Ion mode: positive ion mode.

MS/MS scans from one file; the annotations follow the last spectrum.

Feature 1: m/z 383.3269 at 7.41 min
(55.054; 47) C4H7+
(67.054; 77) C5H7+
(70.065; 52) C4H8N+
(72.081; 400) C4H10N+
(79.054; 22)
(81.070; 57) C6H9+
(83.086; 30)
(93.071; 31)
(95.086; 27)
(107.086; 30)
(133.101; 33)
(348.290; 236) C22H38NO2+ (loss of H2O + NH3)
(365.316; 999) C22H41N2O2+ (loss of H2O)
(383.327; 132) C22H43N2O3+ (precursor)
Feature 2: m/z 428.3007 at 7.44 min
(57.033; 34) C3H5O+
(60.081; 180) C3H10N+
(81.070; 55) C6H9+
(83.086; 37) C6H11+
(85.028; 747) C4H5O2+
(95.085; 46) C7H11+
(121.101; 40) C9H13+
(133.100; 46) C10H13+
(135.117; 35) C10H15+
(137.096; 64) C9H13O+
(144.102; 43) C7H14NO2+
(249.185; 71) C16H25O2+
(351.215; 46)
(428.301; 999) C23H42NO6+ (precursor)
Feature 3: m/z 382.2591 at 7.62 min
(55.054; 109) C4H7+
(60.080; 77) C3H10N+
(70.065; 127) C4H8N+
(72.081; 178) C4H10N+
(85.028; 221) C4H5O2+
(95.085; 143) C7H11+
(119.086; 74) C9H11+
(123.118; 78) C9H15+
(162.135; 84)
(231.048; 84)
(232.118; 210) C10H18NO5+
(347.280; 92)
(364.304; 200)
(382.259; 999) C21H36NO5+ (precursor)

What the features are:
1 (383.3269): Ion C22H43N2O3+, likely [M+H]+ of C22H42N2O3; structure open.
2 (428.3007): Lipid: CAR 16:2;O2 (C23H41NO6, [M+H]+). Only the carbons, unsaturation and extra oxygens of the chain are known.
3 (382.2591): Fragments are those of a acylcarnitine. Mass fits CAR 14:3;O, C21H35NO5, as [M+H]+.
